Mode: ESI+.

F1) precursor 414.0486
57.0340; 13 / 81.0337; 7 / 85.0285; 100 C4H5O2+ / 96.0444; 5 / 121.0054; 18 C4H6ClO2+ / 127.0393; 6 C6H7O3+ / 145.0054; 10 C6H6ClO2+ / 162.0317; 9 C6H9ClNO2+ / 163.0157; 17 C6H8ClO3+ / 180.0426; 5 C6H11ClNO3+ / 180.9821; 25 C6H7Cl2O2+ / 181.0266; 5 / 182.9791; 6 / 198.9929; 85 C6H9Cl2O3+ / 200.9899; 26 / 216.0191; 10 / 216.0634; 9 / 234.0296; 5
Which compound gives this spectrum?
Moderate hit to Sucralose, OCC1OC(OC2(CCl)OC(CCl)C(O)C2O)C(O)C(O)C1Cl; C12H19Cl3O8 as [M+NH4]+. The formula is firmer than the structure. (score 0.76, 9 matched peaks). RT = 2.4 min

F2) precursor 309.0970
81.0337; 2 / 86.0966; 2 / 96.0444; 9 / 111.0441; 7 C6H7O2+ / 116.0707; 2 / 129.0549; 17 C6H9O3+ / 136.1125; 2 / 137.0601; 2 / 139.0394; 100 C7H7O3+ / 140.0427; 6 / 163.0392; 8 C9H7O3+ / 181.0498; 76 C9H9O4+ / 182.0533; 8 / 291.0864; 2
Annotation?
Tentative composition C15H17O7+. RT = 2.5 min

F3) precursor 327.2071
70.0655; 6 C4H8N+ / 72.0810; 3 C4H10N+ / 80.0497; 4 C5H6N+ / 86.0965; 8 C5H12N+ / 89.0598; 4 / 91.8883; 4 / 110.0967; 3 C7H12N+ / 116.0710; 4 C5H10NO2+ / 160.0757; 9 C10H10NO+ / 168.1384; 3 C10H18NO+ / 244.1296; 4 / 280.0896; 4 / 281.1649; 2 C18H21N2O+ (loss of C2H6O) / 292.0886; 3 / 294.0869; 4 / 309.1965; 8 C20H25N2O+ (loss of H2O) / 310.2007; 3 / 327.2070; 100 C20H27N2O2+ precursor
What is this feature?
Tentative composition C20H27N2O2+. RT = 2.5 min.
Structure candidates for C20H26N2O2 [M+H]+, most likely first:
  hydroquinidine, CCC1CN2CCC1CC2C(O)c1ccnc2ccc(OC)cc12 0.26
  not listed 0.74

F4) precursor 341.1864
70.0654; 3 C4H8N+ / 81.0700; 3 C6H9+ / 82.0652; 2 C5H8N+ / 86.0965; 3 C5H12N+ / 94.0652; 2 C6H8N+ / 95.0729; 3 / 96.0444; 5 C5H6NO+ / 110.0966; 2 C7H12N+ / 114.0550; 2 C5H8NO2+ / 120.0809; 2 C8H10N+ / 134.0967; 4 C9H12N+ / 136.1125; 14 C9H14N+ / 146.0604; 2 C9H8NO+ / 176.0708; 2 C10H10NO2+ / 180.0654; 4 C9H10NO3+ / 198.0767; 3 / 323.1751; 5 C20H23N2O2+ (loss of H2O) / 341.1859; 100 C20H25N2O3+ precursor
What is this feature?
C20H25N2O3+; most likely C20H24N2O3 as [M+H]+. No structure assigned. RT = 2.6 min.
Structure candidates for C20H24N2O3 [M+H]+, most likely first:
  Quinine N-Oxide, C=CC1C[N+]2([O-])CCC1CC2C(O)c1ccnc2ccc(OC)cc12 0.21
  C=CC1CN2CCC1CC2C(O)c1cc[n+]([O-])c2ccc(OC)cc12 0.12
  C=CC1CN2CCC1CC2C(O)C1=c2cc(OC)ccc2=NC(=O)C1 0.06
  C=CC1CN2CCC1CC2C(O)c1cc(=O)[nH]c2ccc(OC)cc12 0.06
  C=CC1CN2CCC1CC2C(O)C1=c2cc(OC)ccc2=NCC1=O 0.03
  not listed 0.52

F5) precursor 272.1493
91.8877; 12 / 95.0855; 10 C7H11+ / 110.0602; 34 C6H8NO+ / 123.0807; 11 C8H11O+ / 124.0760; 38 C7H10NO+ / 138.0553; 16 C7H8NO2+ / 152.0708; 58 C8H10NO2+ / 166.0865; 12 C9H12NO2+ / 170.0815; 16 C8H12NO3+ / 180.0658; 100 / 180.1020; 11 C10H14NO2+ (loss of C3H8O3) / 191.0705; 12 C11H11O3+ (loss of C2H11NO2) / 198.0763; 16 C9H12NO4+ (loss of C4H10O) / 208.0973; 25 C11H14NO3+ (loss of C2H8O2) / 209.0809; 10 C11H13O4+ (loss of C2H9NO) / 226.1075; 100 C11H16NO4+ (loss of C2H6O) / 227.1104; 13 / 272.1501; 11 C13H22NO5+ precursor
Annotation?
C13H22NO5+; most likely C13H21NO5 as [M+H]+. No structure assigned. RT = 2.7 min

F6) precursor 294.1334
59.0496; 10 C3H7O+ / 72.0811; 7 C4H10N+ / 80.0496; 6 C5H6N+ / 86.0602; 53 C4H8NO+ / 90.9767; 7 / 104.0706; 8 C4H10NO2+ / 117.0912; 5 C6H13O2+ / 123.0442; 100 C7H7O2+ / 124.0478; 7 / 145.0652; 9 C10H9O+ / 149.0599; 13 C9H9O2+ / 152.1071; 6 C9H14NO+ / 163.0754; 5 C10H11O2+ / 173.0600; 5 C11H9O2+ / 191.0706; 40 C11H11O3+ / 220.0607; 6 C11H10NO4+ (loss of C4H10O) / 248.0919; 7 C13H14NO4+ (loss of C2H6O) / 294.1335; 16 C15H20NO5+ precursor
Identity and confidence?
The ion is C15H20NO5+. RT = 2.7 min

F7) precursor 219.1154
71.0494; 13 C4H7O+ / 72.0447; 9 C3H6NO+ / 78.0374; 6 C2H8NS+ / 90.9767; 41 / 100.0756; 8 C5H10NO+ / 102.0373; 10 C4H8NS+ / 114.0375; 7 C5H8NS+ / 119.0855; 4 C9H11+ / 120.0481; 5 C4H10NOS+ (loss of C5H9NO) / 131.0641; 7 C5H11N2S+ (loss of C4H8O2) / 132.0481; 15 C5H10NOS+ (loss of C4H9NO) / 142.0866; 100 C7H12NO2+ (loss of C2H7NS) / 149.0745; 37 C5H13N2OS+ (loss of C4H6O) / 175.0757; 4 / 175.0868; 7 / 201.1029; 32 / 202.1059; 5 / 219.1136; 43
Identity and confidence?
C9H19N2O2S+; most likely C9H18N2O2S as [M+H]+. No structure assigned. RT = 3.1 min.
Structure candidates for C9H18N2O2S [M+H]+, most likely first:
  CC(C)C(=O)NCCC(=O)NCCS (in silico) 0.16
  N-[3-oxo-3-(2-sulfanylethylamino)propyl]butanamide, CCCC(=O)NCCC(=O)NCCS 0.08
  not listed 0.76

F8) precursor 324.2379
57.0340; 14 C3H5O+ / 59.0496; 100 C3H7O+ / 69.0702; 4 C5H9+ / 86.0966; 2 / 87.0805; 2 / 96.0444; 3 / 97.0649; 17 C6H9O+ / 98.0682; 2 / 115.0756; 74 C6H11O2+ / 116.0789; 5 / 117.0912; 29 C6H13O2+ / 173.1177; 2 / 175.1330; 6 C9H19O3+ / 309.2270; 7
Annotation?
C15H34NO6+; most likely C15H30O6 as [M+NH4]+. No structure assigned. RT = 3.2 min

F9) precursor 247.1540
81.0700; 22 C6H9+ / 95.0856; 14 C7H11+ / 105.0701; 28 C8H9+ / 107.0856; 22 C8H11+ / 121.1014; 14 C9H13+ / 123.1171; 30 C9H15+ / 124.0873; 27 / 127.0757; 8 C7H11O2+ / 137.1328; 12 C10H17+ / 147.1171; 90 C11H15+ / 148.1205; 11 / 165.1276; 100 C11H17O+ (loss of CH6O4) / 166.1310; 17 / 175.1119; 10 C12H15O+ (loss of H8O4) / 183.1383; 27 C11H19O2+ (loss of CH2O2 + H2O) / 193.1229; 12 C12H17O2+ (loss of 3 H2O) / 211.1334; 13 C12H19O3+ (loss of 2 H2O) / 229.1435; 29 C12H21O4+ (loss of H2O)
Identity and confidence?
C12H23O5+; most likely C12H22O5 as [M+H]+. No structure assigned. RT = 3.2 min.
Structure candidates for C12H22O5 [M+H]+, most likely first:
  3-hydroxydodecanedioic acid, O=C(O)CCCCCCCCC(O)CC(=O)O 0.30
  6-hydroxydodecanedioic acid, O=C(O)CCCCCC(O)CCCCC(=O)O 0.08
  5-hydroxydodecanedioic acid, O=C(O)CCCCCCC(O)CCCC(=O)O 0.05
  not listed 0.57

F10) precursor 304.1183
83.0859; 13 C6H11+ / 90.9767; 28 / 108.0809; 10 C7H10N+ / 126.0920; 18 C7H12NO+ / 136.0760; 33 C8H10NO+ / 150.0916; 32 C9H12NO+ / 164.0706; 100 C9H10NO2+ / 178.0868; 17 C10H12NO2+ / 180.1022; 58 C10H14NO2+ / 182.0816; 41 C9H12NO3+ / 257.1285; 30 / 258.1126; 76 C15H16NO3+ (loss of CH2O2) / 258.1327; 16 / 259.1169; 15 / 285.1243; 23 / 286.1080; 15 C16H16NO4+ (loss of H2O) / 286.1273; 14 / 304.1183; 48 C16H18NO5+ precursor
Annotation?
Tentative composition C16H18NO5+. RT = 3.3 min

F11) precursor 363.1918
94.0652; 5 C6H8N+ / 122.0603; 2 / 136.0761; 3 / 138.0917; 2 / 148.0760; 8 C9H10NO+ / 150.0551; 12 C8H8NO2+ / 156.1021; 5 C8H14NO2+ / 164.0707; 10 C9H10NO2+ / 166.0864; 20 C9H12NO2+ / 178.0865; 2 / 192.0659; 11 C10H10NO3+ / 194.0816; 2 / 231.1493; 3 / 233.1319; 3 / 238.1075; 100 C12H16NO4+ / 239.1109; 15 / 273.1598; 5 C16H21N2O2+ (loss of C3H6O3) / 291.1706; 3
What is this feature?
Tentative composition C19H27N2O5+. RT = 3.4 min

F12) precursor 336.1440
59.0496; 30 C3H7O+ / 69.0702; 12 C5H9+ / 87.0441; 30 C4H7O2+ / 99.0441; 7 C5H7O2+ / 101.0600; 7 C5H9O2+ / 112.0760; 11 C6H10NO+ / 115.0756; 7 C6H11O2+ / 117.0914; 9 C6H13O2+ / 126.0917; 8 C7H12NO+ / 138.0918; 60 C8H12NO+ / 164.0706; 100 C9H10NO2+ / 165.0746; 7 / 188.0472; 10 C11H8O3+• / 208.0972; 97 C11H14NO3+ / 268.0381; 6 / 276.1241; 8 C15H18NO4+ (loss of C2H4O2) / 303.0929; 7 / 318.1168; 8
Which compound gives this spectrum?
The ion is C17H22NO6+. RT = 3.6 min

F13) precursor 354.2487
55.0547; 6 C4H7+ / 57.0340; 6 C3H5O+ / 59.0496; 100 C3H7O+ / 60.0529; 3 / 83.0856; 5 C6H11+ / 87.0441; 52 C4H7O2+ / 91.8888; 2 / 99.0804; 3 / 117.0912; 33 C6H13O2+ / 118.0945; 2 / 126.0916; 23 / 137.0601; 6 C8H9O2+ / 165.0550; 5 C9H9O3+ / 175.1329; 11 C9H19O3+ / 188.0710; 3 / 203.1284; 2 / 309.2271; 4 C15H33O6+ (loss of CH3NO) / 337.2223; 4 C16H33O7+ (loss of NH3)
What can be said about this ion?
The ion is C16H36NO7+. RT = 3.6 min

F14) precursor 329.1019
67.0546; 6 C5H7+ / 72.0201; 5 / 90.9767; 10 / 96.0443; 6 / 105.0703; 7 C8H9+ / 107.0494; 16 C7H7O+ / 124.8863; 4 / 126.8574; 6 / 133.0651; 35 C9H9O+ / 144.0555; 6 / 179.0344; 13 C9H7O4+ / 191.0343; 100 C10H7O4+ / 192.0381; 13 / 218.2641; 5 / 279.8017; 6 / 281.9511; 5 / 311.0909; 32 C18H15O5+ (loss of H2O) / 329.1021; 36 C18H17O6+ precursor
What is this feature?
C18H17O6+; most likely C18H16O6 as [M+H]+. No structure assigned. RT = 3.6 min

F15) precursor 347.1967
120.0810; 5 C8H10N+ / 134.0967; 2 / 162.0914; 4 / 228.1254; 4 / 240.1382; 3 / 242.1410; 3 / 243.1499; 5 C15H19N2O+ / 245.1283; 9 C14H17N2O2+ / 257.1286; 5 C15H17N2O2+ (loss of C4H10O2) / 257.1648; 100 C16H21N2O+ (loss of C3H6O3) / 258.1686; 21 / 274.1674; 3 / 283.1436; 5 C17H19N2O2+ (loss of C2H8O2) / 285.1229; 8 C16H17N2O3+ (loss of C3H10O) / 286.1310; 3 / 301.1547; 33 C17H21N2O3+ (loss of C2H6O) / 302.1604; 9 / 347.1964; 36 C19H27N2O4+ precursor
Identity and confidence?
C19H27N2O4+; most likely C19H26N2O4 as [M+H]+. No structure assigned. RT = 3.7 min

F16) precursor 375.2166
121.0650; 20 C8H9O+ / 145.1014; 20 C11H13+ / 147.0807; 59 C10H11O+ / 161.0597; 41 C10H9O2+ / 171.0806; 17 C12H11O+ / 173.0963; 25 C12H13O+ / 225.1273; 15 C16H17O+ / 253.1223; 18 / 255.1380; 13 C17H19O2+ / 255.1744; 14 C18H23O+ / 265.1587; 52 C19H21O+ / 283.1692; 41 C19H23O2+ (loss of C3H8O3) / 293.1536; 56 C20H21O2+ (loss of C2H10O3) / 294.1570; 15 / 311.1642; 100 C20H23O3+ (loss of C2H8O2) / 312.1674; 25 / 329.1747; 15 C20H25O4+ (loss of C2H6O) / 375.2162; 18 C22H31O5+ precursor
What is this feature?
C22H31O5+; most likely C22H30O5 as [M+H]+. No structure assigned. RT = 3.7 min

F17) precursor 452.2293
84.0809; 2 C5H10N+ / 153.0701; 3 / 154.1229; 3 C9H16NO+ / 178.0780; 10 / 179.0861; 14 C14H11+ / 180.0811; 18 C13H10N+ / 181.0844; 3 / 190.0655; 18 C14H8N+ / 192.0684; 2 / 200.1285; 4 C10H18NO3+ / 206.0842; 9 / 207.0920; 100 C14H11N2+ / 208.0955; 16 / 235.0979; 66 C14H11N4+ from *Cc1ccc(-c2ccccc2-c2nn[nH]n2)cc1 / 236.1015; 9 / 306.1717; 4 C18H20N5+ / 352.1765; 4 C19H22N5O2+ / 434.2187; 2 C24H28N5O3+ (loss of H2O)
Identity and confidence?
Neutral formula C24H29N5O4 ([M+H]+); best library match Valeryl-4-hydroxyvalsartan, SMILES n1n[nH]nc1-c1ccccc1-c1ccc(CN(C(=O)CCC(C)O)C(C(=O)O)C(C)C)cc1. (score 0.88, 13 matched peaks). RT = 3.7 min

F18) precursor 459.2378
67.0546; 7 C5H7+ / 81.0336; 10 C5H5O+ / 95.0492; 100 C6H7O+ / 96.0526; 7 / 107.0856; 9 C8H11+ / 119.0857; 10 C9H11+ / 133.1016; 7 C10H13+ / 145.1014; 6 C11H13+ / 157.1013; 9 C12H13+ / 169.1012; 8 C13H13+ / 171.0807; 6 C12H11O+ / 185.0963; 8 C13H13O+ / 199.1123; 7 C14H15O+ / 339.1949; 10 C22H27O3+ / 381.2061; 12 C24H29O4+ (loss of C2H6O3) / 399.2162; 19 C24H31O5+ (loss of C2H4O2) / 400.2200; 6 / 459.2374; 7 C26H35O7+ precursor
What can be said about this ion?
The ion is C26H35O7+. RT = 3.8 min

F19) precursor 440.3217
57.0340; 11 C3H5O+ / 59.0496; 100 C3H7O+ / 60.0529; 5 / 69.0703; 2 / 81.0700; 2 / 97.0649; 9 C6H9O+ / 99.0805; 3 / 101.0962; 3 / 115.0756; 53 C6H11O2+ / 116.0789; 4 / 117.0912; 30 C6H13O2+ / 126.0917; 2 / 173.1177; 5 C9H17O3+ / 175.1331; 13 C9H19O3+ / 226.1073; 4 C11H16NO4+ / 231.1590; 3 / 233.1752; 4 C12H25O4+ / 246.8245; 2
Best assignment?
C21H46NO8+; most likely C21H42O8 as [M+NH4]+. No structure assigned. Class: Organooxygen compounds. RT = 3.8 min.
Structure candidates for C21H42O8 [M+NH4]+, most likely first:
  CC(O)COC(C)COC(C)COC(C)COC(C)COC(C)COCC1CO1 (in silico) 0.10
  CC(=O)COC(C)COC(C)COC(C)COC(C)COC(C)COC(C)CO (in silico) 0.03
  not listed 0.87

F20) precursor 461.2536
59.0496; 25 C3H7O+ / 81.0337; 25 C5H5O+ / 81.0700; 13 C6H9+ / 95.0492; 100 C6H7O+ / 99.0442; 17 C5H7O2+ / 107.0856; 16 C8H11+ / 121.1014; 14 C9H13+ / 173.0963; 14 C12H13O+ / 211.1119; 19 C15H15O+ / 237.1272; 16 C17H17O+ / 283.1330; 15 C18H19O3+ / 361.2162; 17 C25H29O2+ / 379.2271; 13 C25H31O3+ (loss of CH6O4) / 389.2112; 41 C26H29O3+ (loss of H8O4) / 390.2150; 15 / 407.2220; 49 C26H31O4+ (loss of 3 H2O) / 408.2250; 15 / 425.2319; 13 C26H33O5+ (loss of 2 H2O)
Identity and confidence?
The ion is C26H37O7+. RT = 3.9 min

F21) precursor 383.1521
259.1357; 15 C19H17N+• / 260.1389; 3 / 266.0737; 2 / 267.0811; 14 C17H14ClN+• / 268.0856; 2 / 269.0777; 3 / 280.0882; 2 / 281.0966; 6 C18H16ClN+• / 282.1045; 4 C18H17ClN+ / 292.0893; 2 / 294.1045; 9 C19H17ClN+ (loss of C3H7NO2) / 295.1082; 2 / 302.1413; 2 / 337.1103; 60 C20H18ClN2O+ (loss of C2H6O) / 338.1138; 15 / 339.1069; 13 / 339.1625; 2 / 383.1521; 100 C22H24ClN2O2+ precursor
Annotation?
C22H24ClN2O2+; most likely C22H23ClN2O2 as [M+H]+. No structure assigned. Class: Benzazepines. RT = 3.9 min

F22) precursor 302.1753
69.0702; 10 C5H9+ / 84.0809; 15 C5H10N+ / 86.0965; 100 C5H12N+ / 112.0759; 32 C6H10NO+ / 123.0443; 38 C7H7O2+ / 131.0495; 7 C9H7O+ / 149.0597; 18 C9H9O2+ / 166.0864; 8 C9H12NO2+ / 171.0806; 14 C12H11O+ / 173.0598; 7 C11H9O2+ / 175.0757; 20 C11H11O2+ / 180.1384; 16 C11H18NO+ / 189.0916; 15 C12H13O2+ / 199.0758; 8 C13H11O2+ / 217.0859; 12 C13H13O3+ (loss of C5H11N) / 243.1493; 45 / 249.1848; 13 / 302.1753; 93 C18H24NO3+ precursor
Identity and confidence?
C18H24NO3+; most likely C18H23NO3 as [M+H]+. No structure assigned. RT = 4.0 min.
Structure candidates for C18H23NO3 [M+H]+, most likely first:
  O=C(C=CC=CCCc1ccc(O)c(O)c1)N1CCCCC1 (in silico) 0.22
  not listed 0.78

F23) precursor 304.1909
69.0703; 6 C5H9+ / 84.0809; 5 C5H10N+ / 86.0965; 100 C5H12N+ / 87.0998; 6 / 90.9767; 18 / 112.0759; 22 C6H10NO+ / 123.0442; 29 C7H7O2+ / 124.0476; 5 / 151.0753; 7 C9H11O2+ / 173.0967; 6 C12H13O+ / 177.0915; 4 / 182.1543; 12 C11H20NO+ / 183.0811; 4 / 201.0914; 12 C13H13O2+ / 219.1019; 3 / 243.1499; 4 / 287.1396; 5 / 304.1912; 46 C18H26NO3+ precursor
Which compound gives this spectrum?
The ion is C18H26NO3+. RT = 4.1 min

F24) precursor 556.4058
57.0341; 10 C3H5O+ / 59.0496; 100 C3H7O+ / 60.0531; 4 / 90.9769; 2 / 97.0651; 5 C6H9O+ / 101.0965; 3 / 115.0755; 35 C6H11O2+ / 116.0792; 4 / 117.0911; 33 C6H13O2+ / 118.0946; 3 / 142.9388; 12 / 175.1332; 7 C9H19O3+ / 227.0608; 2
What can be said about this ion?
C27H58NO10+; most likely C27H54O10 as [M+NH4]+. No structure assigned. Class: Organooxygen compounds. RT = 4.4 min.
Structure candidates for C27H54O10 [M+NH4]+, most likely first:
  CC(O)COC(C)COC(C)COC(C)COC(C)COC(C)COC(C)COC(C)COCC1CO1 (in silico) 0.11
  CC(CO)OCC(C)OCC(C)OCC(C)OCC(C)OCC(C)OCC(C)OCC(C)OCC1CO1 (in silico) 0.03
  not listed 0.86

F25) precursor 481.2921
178.0779; 4 / 180.0810; 18 C13H10N+ / 190.0655; 17 C14H8N+ / 194.0969; 11 C14H12N+ / 206.0842; 9 / 207.0920; 100 C14H11N2+ / 208.0760; 5 C14H10NO+ / 208.0954; 17 / 210.0916; 12 C14H12NO+ / 235.0977; 91 C14H11N4+ / 236.1014; 15 / 291.1492; 84 C19H19N2O+ / 292.1526; 19 / 306.1713; 34 C18H20N5+ / 307.1749; 7 / 352.1769; 7 C19H22N5O2+ / 362.2226; 14 C23H28N3O+ / 418.2237; 6 C24H28N5O2+ (loss of C2H9NO)
Identity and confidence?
C26H37N6O3+; most likely C26H33N5O3 as [M+NH4]+. No structure assigned. Class: Carboxylic acids and derivatives. RT = 4.5 min.
Structure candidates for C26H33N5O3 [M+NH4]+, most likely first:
  CCCCC(=O)N(Cc1ccc(-c2ccccc2-c2nn[nH]n2)cc1)C(C(=O)OCC)C(C)C 0.48
  CCCCC(=O)N(Cc1ccc(-c2ccccc2-c2nn[nH]n2)cc1)C(CCC)C(=O)OCC 0.03
  not listed 0.49

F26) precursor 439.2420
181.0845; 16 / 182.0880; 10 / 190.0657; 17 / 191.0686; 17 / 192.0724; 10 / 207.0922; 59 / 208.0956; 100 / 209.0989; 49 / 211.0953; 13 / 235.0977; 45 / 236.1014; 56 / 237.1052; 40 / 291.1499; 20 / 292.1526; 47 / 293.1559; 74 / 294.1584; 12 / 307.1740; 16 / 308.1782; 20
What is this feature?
No confident match or formula. RT = 4.6 min

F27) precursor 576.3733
69.0703; 14 C5H9+ / 83.0856; 7 C6H11+ / 87.0442; 39 C4H7O2+ / 89.0598; 14 C4H9O2+ / 95.0855; 7 C7H11+ / 103.0390; 100 C4H7O3+ / 121.0650; 9 C8H9O+ / 131.0706; 18 C6H11O3+ / 133.0864; 7 C6H13O3+ / 147.0656; 6 C6H11O4+ / 147.0807; 17 C10H11O+ / 161.0961; 13 C11H13O+ / 175.0970; 14 C8H15O4+ / 175.1125; 9 C12H15O+ / 191.0925; 8 C8H15O5+ / 191.1076; 8 C12H15O2+ / 289.2170; 14 C19H29O2+ / 413.2694; 7 C26H37O4+
What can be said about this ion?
C29H54NO10+; most likely C29H50O10 as [M+NH4]+. No structure assigned. RT = 4.6 min

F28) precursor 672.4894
57.0340; 8 C3H5O+ / 59.0496; 100 C3H7O+ / 69.0702; 3 / 91.8887; 2 / 97.0649; 7 C6H9O+ / 99.0805; 2 / 115.0756; 17 C6H11O2+ / 117.0912; 22 C6H13O2+ / 175.1330; 5 C9H19O3+ / 193.8769; 2 / 233.1752; 3 / 506.4454; 2
What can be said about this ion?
C33H70NO12+; most likely C33H66O12 as [M+NH4]+. No structure assigned. RT = 4.9 min.
Structure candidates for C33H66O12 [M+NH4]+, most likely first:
  CC(O)COC(C)COC(C)COC(C)COC(C)COC(C)COC(C)COC(C)COC(C)COC(C)COCC1CO1 (in silico) 0.08
  CC(CO)OCC(C)OCC(C)OCC(C)OCC(C)OCC(C)OCC(C)OCC(C)OCC(C)OCC(C)OCC1CO1 (in silico) 0.03
  not listed 0.89

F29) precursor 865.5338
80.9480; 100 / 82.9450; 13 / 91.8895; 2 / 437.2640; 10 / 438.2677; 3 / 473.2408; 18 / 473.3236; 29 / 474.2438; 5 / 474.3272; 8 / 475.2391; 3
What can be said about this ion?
Not annotated. RT = 5.0 min
